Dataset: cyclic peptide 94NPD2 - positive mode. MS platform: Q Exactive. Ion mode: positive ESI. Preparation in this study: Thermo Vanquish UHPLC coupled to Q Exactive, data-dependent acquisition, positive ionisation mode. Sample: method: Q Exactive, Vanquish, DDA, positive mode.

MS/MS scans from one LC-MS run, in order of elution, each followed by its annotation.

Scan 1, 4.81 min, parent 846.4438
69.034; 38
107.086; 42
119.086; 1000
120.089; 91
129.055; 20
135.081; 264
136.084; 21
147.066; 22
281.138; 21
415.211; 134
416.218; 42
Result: Not annotated.

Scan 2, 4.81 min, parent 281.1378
57.034; 69 C3H5O+
61.029; 65 C2H5O2+
69.034; 350 C4H5O+
71.086; 47 C5H11+
81.034; 36
81.070; 58 C6H9+
83.049; 66 C5H7O+ (C10H14O4 lost)
83.086; 49 C6H11+ (C9H10O5 lost)
85.028; 126 C4H5O2+ (C11H16O3 lost)
91.039; 38
95.086; 56 C7H11+ (C8H10O5 lost)
107.086; 457 C8H11+ (C7H10O5 lost)
111.044; 51 C6H7O2+ (C9H14O3 lost)
119.085; 113 C9H11+ (C6H10O5 lost)
129.054; 67 C6H9O3+ (C9H12O2 lost)
135.081; 1000 C9H11O+ (C6H10O4 lost)
136.084; 97
139.075; 35
139.111; 31
147.065; 68 C6H11O4+ (C9H10O lost)
234.961; 43
242.285; 171
Result: Composition C15H21O5+; not identified further.
Chance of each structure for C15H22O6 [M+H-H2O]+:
Cc1ccc(C2OC(CO)C(O)C(C(O)CO)O2)cc1C 27%
Cc1ccc(C2OCC(O)C(C(O)C(O)CO)O2)cc1C 9%
Cc1ccc(C2OCC(O)C(C(O)C(O)CO)O2)c(C)c1 7%
other 57%

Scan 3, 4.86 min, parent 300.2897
57.071; 112 C4H9+
71.086; 29
86.060; 30
88.076; 64 C4H10NO+
89.060; 30
95.086; 24
100.076; 166 C5H10NO+
102.091; 24
106.087; 32
107.086; 36
125.096; 31
130.159; 369 C8H20N+ (C10H18O2 lost)
131.163; 37
153.090; 30
205.125; 22
254.248; 103 C16H32NO+ (C2H6O lost)
282.243; 450
282.279; 1000 C18H36NO+ (H2O lost)
283.249; 70
283.282; 309
284.293; 32
300.290; 361 precursor
Result: Likely formula C18H37NO2 ([M+H]+, ion C18H38NO2+).
Chance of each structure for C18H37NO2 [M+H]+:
CCCCCCCCNC(=O)CC(O)CCCCCCC (in silico) 5%
CCCCCCCCNC(=O)CCCCCCCCCO (in silico) 4%
2-[2-hydroxyethyl(tetradec-1-enyl)amino]ethanol, CCCCCCCCCCCCC=CN(CCO)CCO 3%
Palmitoylethanolamide, CCCCCCCCCCCCCCCC(=O)NCCO 3%
other 85%

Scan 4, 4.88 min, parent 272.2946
57.070; 165 C4H9+
62.061; 240 C2H8NO+
69.070; 11 C5H9+
70.066; 12 C4H8N+
71.086; 95 C5H11+
72.089; 12
84.960; 17
85.101; 59 C6H13+ (C11H25NO lost)
88.076; 63 C4H10NO+ (C13H28 lost)
100.112; 23 C6H14N+ (C11H24O lost)
106.086; 38
109.102; 13 C8H13+ (C9H25NO lost)
172.098; 12
186.129; 10
192.910; 16
209.167; 12
210.920; 12
227.175; 83
254.249; 113
255.251; 17
256.264; 41 C16H34NO+ (CH4 lost)
272.295; 1000 precursor
Result: Likely formula C17H37NO ([M+H]+, ion C17H38NO+).
Chance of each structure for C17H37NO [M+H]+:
CCCCCCCCCCCCCC(C)NCCO (in silico) 12%
2-pentadecoxyethanamine, CCCCCCCCCCCCCCCOCCN 10%
other 78%

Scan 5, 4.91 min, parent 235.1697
55.055; 250 C4H7+ (C11H16O2 lost)
57.070; 546 C4H9+ (C11H14O2 lost)
83.086; 168 C6H11+ (C9H12O2 lost)
89.060; 1000
90.977; 49
93.070; 37
95.049; 54 C6H7O+ (C9H16O lost)
101.096; 392 C6H13O+ (C9H10O lost)
107.070; 187
113.964; 40
145.122; 311 C8H17O2+ (C7H6 lost)
161.133; 44 C12H17+ (C3H6O2 lost)
163.133; 199
172.977; 129
179.107; 198 C11H15O2+ (C4H8 lost)
193.131; 43
193.931; 71
195.087; 170
211.941; 46
213.922; 158
219.196; 316
235.169; 820 precursor
Result: Likely formula C15H22O2 ([M+H]+, ion C15H23O2+).

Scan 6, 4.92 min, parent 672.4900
57.034; 84 C3H5O+
59.050; 1000 C3H7O+
63.934; 41
64.978; 41
79.952; 41
97.065; 81 C6H9O+
98.095; 47
115.076; 510 C6H11O2+
117.091; 375 C6H13O2+
175.133; 90 C9H19O3+
233.177; 57 C12H25O4+
411.001; 60
Result: Likely formula C33H66O12 ([M+NH4]+, ion C33H70NO12+). Likely class: Organooxygen compounds.
Chance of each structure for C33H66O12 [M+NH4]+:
CC(O)COC(C)COC(C)COC(C)COC(C)COC(C)COC(C)COC(C)COC(C)COC(C)COCC1CO1 (in silico) 8%
CC(CO)OCC(C)OCC(C)OCC(C)OCC(C)OCC(C)OCC(C)OCC(C)OCC(C)OCC(C)OCC1CO1 (in silico) 3%
other 89%

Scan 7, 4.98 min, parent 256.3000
57.070; 31 C4H9+ (C13H29N lost)
58.066; 38
60.081; 49
67.055; 7
69.070; 16 C5H9+ (C12H29N lost)
71.086; 32 C5H11+ (C12H27N lost)
81.070; 13
83.086; 9 C6H11+ (C11H27N lost)
84.960; 7
89.060; 11
91.054; 12
95.086; 13
97.101; 13 C7H13+ (C10H25N lost)
104.107; 9
109.101; 9
111.081; 6
122.887; 6
123.117; 8
197.165; 6
232.929; 9
240.268; 30 C16H34N+ (CH4 lost)
256.300; 1000 precursor
Result: Composition C17H38N+; not identified further.

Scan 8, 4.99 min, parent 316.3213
57.070; 53 C4H9+
69.070; 12 C5H9+
70.065; 30 C4H8N+
71.086; 16 C5H11+
81.070; 11 C6H9+
83.086; 9 C6H11+
85.101; 9 C6H13+
88.076; 82 C4H10NO+
95.085; 11 C7H11+
102.091; 9 C5H12NO+
106.065; 28
106.086; 103 C4H12NO2+
109.101; 8 C8H13+
111.118; 8 C8H15+
165.054; 11
225.101; 7
256.263; 13 C16H34NO+ (C3H8O lost)
271.206; 9
297.299; 10
298.310; 41 C19H40NO+ (H2O lost)
299.309; 9
316.321; 1000 precursor
Result: Composition C19H42NO2+; not identified further.
Chance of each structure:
2-[2-hydroxyethyl(pentadecyl)amino]ethanol, CCCCCCCCCCCCCCCN(CCO)CCO as [M+H]+ 53%
FA 19:0, CCCCCCCCCCCCCCCCCCC(=O)O as [M+NH4]+ 4%
other 43%

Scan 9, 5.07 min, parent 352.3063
57.070; 331 C4H9+
59.061; 54
71.086; 438 C5H11+
83.086; 76 C6H11+
85.101; 479 C6H13+
86.105; 36
87.044; 47 C4H7O2+
89.060; 1000
99.117; 38
107.070; 76 C4H11O3+
124.087; 90
133.086; 494
141.164; 34
148.087; 60
151.097; 67 C6H15O4+
177.112; 102
195.123; 563 C8H19O5+ (C10H23N lost)
196.126; 63
230.140; 480
231.143; 52
335.279; 542 C18H39O5+ (NH3 lost)
336.283; 125
Result: Likely formula C18H38O5 ([M+NH4]+, ion C18H42NO5+). Likely class: Organooxygen compounds.
Chance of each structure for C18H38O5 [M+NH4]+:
2-[2-[2-(2-decoxyethoxy)ethoxy]ethoxy]ethanol, CCCCCCCCCCOCCOCCOCCOCCO 19%
2-[2-[2-[2-(8-methylnonoxy)ethoxy]ethoxy]ethoxy]ethanol, CC(C)CCCCCCCOCCOCCOCCOCCO 5%
other 76%

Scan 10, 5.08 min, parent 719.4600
70.066; 259 C4H8N+
86.097; 1000 C5H12N+
87.100; 64
100.112; 35
114.091; 33
170.118; 34
180.102; 78 C10H14NO2+
184.134; 29
194.118; 90 C11H16NO2+
198.113; 30
212.128; 64 C11H18NO3+
214.144; 88 C11H20NO3+
228.159; 66 C12H22NO3+
236.164; 23
242.285; 21
283.201; 58 C15H27N2O3+
297.217; 36
325.212; 100 C17H29N2O4+
438.296; 27
456.308; 28
Result: Composition C38H63N4O9+; not identified further. Likely class: Peptidomimetics.

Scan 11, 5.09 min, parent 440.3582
57.070; 328 C4H9+
59.050; 230 C3H7O+
71.086; 385 C5H11+
83.086; 76 C6H11+
85.101; 416 C6H13+
86.105; 30
87.044; 783 C4H7O2+
89.060; 1000 C4H9O2+
90.064; 38
99.117; 35
117.091; 72 C6H13O2+
133.086; 591 C6H13O3+
134.090; 26
141.164; 30
177.112; 157 C8H17O4+
178.116; 29
229.216; 36
242.285; 69 C16H36N+ (C6H14O7 lost)
273.241; 33
283.175; 171 C12H27O7+ (C10H23N lost)
423.331; 242 C22H47O7+ (NH3 lost)
424.334; 71
Result: Likely formula C22H46O7 ([M+NH4]+, ion C22H50NO7+). Likely class: Organooxygen compounds.
Chance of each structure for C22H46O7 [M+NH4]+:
CCCCCCCCCCOCCOCCOCCOCCOCCOCCO 44%
CC(C)CCCCCCCOCCOCCOCCOCCOCCOCCO 7%
other 49%

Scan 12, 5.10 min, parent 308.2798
57.070; 355 C4H9+
59.050; 101 C3H7O+
69.070; 27
71.086; 410 C5H11+
83.086; 36
85.101; 392 C6H13+
89.060; 1000
90.063; 28
95.086; 23
98.984; 131
107.070; 71 C4H11O3+
107.086; 25
109.101; 26
133.086; 232
141.164; 30
151.097; 911 C6H15O4+ (C10H23N lost)
152.100; 106
193.122; 123
269.208; 30
291.197; 37
291.253; 287 C16H35O4+ (NH3 lost)
292.256; 76
Result: Likely formula C16H34O4 ([M+NH4]+, ion C16H38NO4+).
Chance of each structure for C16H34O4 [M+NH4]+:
2-[2-(2-decoxyethoxy)ethoxy]ethanol, CCCCCCCCCCOCCOCCOCCO 49%
2-[2-[2-(8-methylnonoxy)ethoxy]ethoxy]ethanol, CC(C)CCCCCCCOCCOCCOCCO 14%
2-[2-[2-(3-methylnonoxy)ethoxy]ethoxy]ethanol, CCCCCCC(C)CCOCCOCCOCCO 6%
2-[2-[2-(7-methylnonoxy)ethoxy]ethoxy]ethanol, CCC(C)CCCCCCOCCOCCOCCO 4%
other 27%

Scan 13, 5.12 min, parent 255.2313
55.055; 540 C4H7+
57.070; 1000 C4H9+ (C12H22O2 lost)
69.070; 869 C5H9+ (C11H22O2 lost)
71.086; 822 C5H11+ (C11H20O2 lost)
81.070; 742 C6H9+ (C10H22O2 lost)
83.086; 889 C6H11+ (C10H20O2 lost)
85.101; 477 C6H13+ (C10H18O2 lost)
93.070; 388 C7H9+ (C9H22O2 lost)
95.086; 704 C7H11+ (C9H20O2 lost)
97.065; 218 C6H9O+ (C10H22O lost)
97.102; 714 C7H13+ (C9H18O2 lost)
105.034; 237
107.085; 463 C8H11+ (C8H20O2 lost)
109.101; 510 C8H13+ (C8H18O2 lost)
121.101; 552 C9H13+ (C7H18O2 lost)
123.117; 420 C9H15+ (C7H16O2 lost)
135.117; 601 C10H15+ (C6H16O2 lost)
149.133; 542
209.096; 523
219.211; 716 C16H27+ (2 H2O lost)
237.221; 226 C16H29O+ (H2O lost)
239.148; 230
Result: Composition C16H31O2+; not identified further.

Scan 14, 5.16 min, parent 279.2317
57.070; 175 C4H9+
67.055; 677 C5H7+
69.070; 63 C5H9+
71.086; 84 C5H11+
79.055; 71 C6H7+
81.070; 949 C6H9+ (C12H22O2 lost)
82.073; 66
83.086; 139 C6H11+ (C12H20O2 lost)
93.070; 88 C7H9+ (C11H22O2 lost)
95.049; 156 C6H7O+ (C12H24O lost)
95.086; 1000 C7H11+ (C11H20O2 lost)
96.089; 54
107.086; 71 C8H11+ (C10H20O2 lost)
109.101; 399 C8H13+ (C10H18O2 lost)
121.101; 139 C9H13+ (C9H18O2 lost)
123.117; 237 C9H15+ (C9H16O2 lost)
135.117; 157 C10H15+ (C8H16O2 lost)
137.133; 87 C10H17+ (C8H14O2 lost)
149.024; 537
149.097; 54 C10H13O+ (C8H18O lost)
173.133; 146
279.232; 253 precursor
Result: Composition C18H31O2+; not identified further.

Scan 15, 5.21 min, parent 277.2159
57.070; 412 C4H9+
67.055; 273 C5H7+
71.086; 419 C5H11+
79.055; 262 C6H7+ (C12H22O2 lost)
81.070; 429 C6H9+ (C12H20O2 lost)
93.070; 627 C7H9+ (C11H20O2 lost)
95.085; 314 C7H11+ (C11H18O2 lost)
99.080; 215 C6H11O+ (C12H18O lost)
105.070; 183 C8H9+ (C10H20O2 lost)
107.086; 401 C8H11+ (C10H18O2 lost)
109.101; 156 C8H13+ (C10H16O2 lost)
121.101; 400 C9H13+ (C9H16O2 lost)
133.101; 169 C10H13+ (C8H16O2 lost)
135.117; 433 C10H15+ (C8H14O2 lost)
149.024; 430
149.133; 200 C11H17+ (C7H12O2 lost)
165.055; 204
179.143; 432 C12H19O+ (C6H10O lost)
204.044; 134
235.170; 1000 C15H23O2+ (C3H6 lost)
236.173; 190
277.216; 697 precursor
Result: Composition C18H29O2+; not identified further.

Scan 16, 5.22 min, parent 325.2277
87.044; 19
95.016; 51
98.984; 17
101.071; 11
148.076; 14
176.107; 433 C11H14NO+ (C10H15N lost)
177.111; 59
281.165; 264 C18H21N2O+ (C3H8 lost)
282.168; 65
296.188; 136
297.191; 44
310.311; 10
325.227; 1000 precursor
Result: Composition C21H29N2O+; not identified further.

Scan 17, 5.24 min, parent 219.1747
57.070; 192 C4H9+ (C11H14O lost)
58.074; 10
90.977; 14
105.034; 11 C7H5O+ (C8H18 lost)
119.085; 10 C9H11+ (C6H12O lost)
123.081; 9 C8H11O+ (C7H12 lost)
133.101; 6
135.080; 11 C9H11O+ (C6H12 lost)
135.117; 9 C10H15+ (C5H8O lost)
161.096; 7
161.133; 13 C12H17+ (C3H6O lost)
163.112; 53 C11H15O+ (C4H8 lost)
164.115; 6
177.128; 11 C12H17O+ (C3H6 lost)
203.143; 38 C14H19O+ (CH4 lost)
219.175; 1000 precursor
Result: Likely formula C15H22O ([M+H]+, ion C15H23O+).
Chance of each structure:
3,5-Di-tert-butylbenzaldehyde, CC(C)(C)c1cc(C=O)cc(C(C)(C)C)c1 as [M+H]+ 37%
3,5-Di-tert-butyl-4-hydroxybenzyl alcohol, CC(C)(C)c1cc(CO)cc(C(C)(C)C)c1O as [M+H-H2O]+ 5%
other 58%

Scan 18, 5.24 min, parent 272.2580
57.070; 343 C4H9+
62.060; 1000 C2H8NO+
69.070; 48 C5H9+
71.086; 224 C5H11+
72.045; 181 C3H6NO+
81.070; 120 C6H9+ (C10H25NO2 lost)
83.086; 64 C6H11+ (C10H23NO2 lost)
85.101; 126 C6H13+ (C10H21NO2 lost)
88.076; 111 C4H10NO+ (C12H24O lost)
90.055; 152 C3H8NO2+ (C13H26 lost)
95.086; 65 C7H11+ (C9H23NO2 lost)
97.101; 47 C7H13+ (C9H21NO2 lost)
100.112; 111 C6H14N+ (C10H20O2 lost)
106.086; 60 C4H12NO2+ (C12H22 lost)
227.175; 291
230.248; 159 C14H32NO+ (C2H2O lost)
244.263; 189 C15H34NO+ (CO lost)
254.248; 478 C16H32NO+ (H2O lost)
255.175; 63
255.230; 53 C16H31O2+ (NH3 lost)
256.263; 108
272.258; 661 precursor
Result: [M+H]+ of NAE 14:0, C16H33NO2 (rule-based lipid annotation). Branching and the place of the chain on the backbone are not determined.

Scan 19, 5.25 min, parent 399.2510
55.055; 321 C4H7+
57.070; 927 C4H9+
59.061; 385
71.086; 183 C5H11+
83.086; 292 C6H11+
85.101; 51 C6H13+
89.060; 152 C4H9O2+
98.984; 132 H4O4P+
101.060; 91 C5H9O2+
101.071; 139
101.096; 448 C6H13O+
111.044; 92 C6H7O2+
121.065; 169 C8H9O+
129.055; 135 C6H9O3+
133.086; 56 C6H13O3+
143.011; 113 C2H8O5P+
165.091; 59 C10H13O2+
199.073; 1000 C6H16O5P+
200.076; 57
271.153; 292
296.294; 179
299.162; 449 C12H28O6P+ (C6H12O lost)
Result: C18H39O7P, seen as [M+H]+; assigned to Tri(butoxyethyl)phosphate, CCCCOCCOP(=O)(OCCOCCCC)OCCOCCCC.
Chance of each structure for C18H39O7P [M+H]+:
Tri(butoxyethyl)phosphate, CCCCOCCOP(=O)(OCCOCCCC)OCCOCCCC 92%
other 8%

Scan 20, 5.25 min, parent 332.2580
59.061; 22
67.054; 22
69.070; 66 C5H9+
81.070; 60 C6H9+
83.086; 77 C6H11+
91.054; 80 C7H7+
95.086; 68 C7H11+
97.101; 23
109.101; 21
121.065; 1000 C8H9O+
121.101; 27
122.068; 58
138.091; 319 C8H12NO+ (C13H22O lost)
149.060; 29
208.127; 26
332.258; 501 precursor
Result: Composition C21H34NO2+; not identified further.

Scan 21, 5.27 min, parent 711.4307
52.931; 16
70.066; 35 C4H8N+
71.065; 22
86.097; 26 C5H12N+
150.162; 20
164.182; 19
220.095; 125
234.110; 241
235.113; 29
238.107; 21
274.142; 348
275.145; 34
288.156; 190
326.221; 21
347.196; 74
482.986; 21
584.332; 47
598.349; 233
599.349; 96
711.431; 1000 precursor
Result: Likely formula C37H60N4O8 ([M+Na]+, ion C37H60N4NaO8+).
Chance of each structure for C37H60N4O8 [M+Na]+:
Veraguamide C, C#CCCCC1OC(=O)C(C(C)C)N(C)C(=O)C2CCCN2C(=O)C(C(C)CC)OC(=O)C(C(C)C)N(C)C(=O)C(C(C)C)NC(=O)C1C 21%
other 79%

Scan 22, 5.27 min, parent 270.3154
57.070; 421 C4H9+
58.074; 17
62.060; 75
67.055; 16
69.070; 54 C5H9+
71.086; 334 C5H11+ (C13H29N lost)
72.045; 60
81.070; 44
83.086; 17 C6H11+ (C12H29N lost)
85.101; 197 C6H13+ (C12H27N lost)
90.055; 46
95.086; 81
97.101; 39 C7H13+ (C11H27N lost)
109.101; 66
123.117; 17
137.133; 37
217.196; 18
227.176; 57
230.140; 18
244.264; 131
254.248; 209
270.315; 1000 precursor
Result: Composition C18H40N+; not identified further.

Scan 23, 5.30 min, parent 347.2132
57.070; 58 C4H9+
63.094; 34
69.071; 42 C5H9+
71.086; 39 C5H11+
85.102; 39 C6H13+
89.060; 211
133.086; 41
160.196; 37
174.128; 68 C12H16N+ (C11H11NO lost)
176.107; 622 C11H14NO+ (C12H13N lost)
195.121; 46
198.091; 186 C13H12NO+ (C10H15N lost)
265.117; 41
303.149; 82 C20H19N2O+ (C3H8 lost)
317.164; 63 C21H21N2O+ (C2H6 lost)
318.173; 400
327.342; 37
347.213; 1000 precursor
Result: Likely formula C23H26N2O ([M+H]+, ion C23H27N2O+).

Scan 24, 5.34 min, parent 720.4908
70.066; 251 C4H8N+
86.097; 1000 C5H12N+
87.100; 56
166.123; 31
170.118; 70 C9H16NO2+
180.102; 131 C10H14NO2+
184.133; 44 C10H18NO2+
194.118; 86 C11H16NO2+
198.112; 79 C10H16NO3+
212.128; 56 C11H18NO3+
214.144; 104 C11H20NO3+
220.170; 49 C14H22NO+
228.160; 72 C12H22NO3+
238.181; 31
283.201; 106 C15H27N2O3+
297.217; 54 C16H29N2O3+
311.196; 43 C16H27N2O4+
325.212; 98 C17H29N2O4+
438.296; 46
456.307; 52
703.465; 53 C38H63N4O8+ (NH3 lost)
704.469; 28
Result: Likely formula C38H62N4O8 ([M+NH4]+, ion C38H66N5O8+). Likely class: Peptidomimetics.

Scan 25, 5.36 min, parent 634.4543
57.070; 180 C4H9+
59.050; 29
71.086; 307 C5H11+
85.101; 198 C6H13+
87.044; 203 C4H7O2+
89.060; 1000 C4H9O2+
90.063; 68
117.091; 27
121.065; 209 C8H9O+
131.070; 86 C6H11O3+
133.086; 668 C6H13O3+
134.089; 68
147.081; 114 C10H11O+
149.096; 30 C10H13O+
163.112; 33 C11H15O+
165.091; 126 C10H13O2+
177.112; 161 C8H17O4+
209.117; 30 C12H17O3+
247.205; 178 C17H27O+
291.232; 239 C19H31O2+
292.236; 38
335.255; 39 C21H35O3+
Result: C33H60O10, seen as [M+NH4]+. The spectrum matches Nonoxynol-9, CCCCCCCCCc1ccc(OCCOCCOCCOCCOCCOCCOCCOCCOCCO)cc1 (MSI level 2).
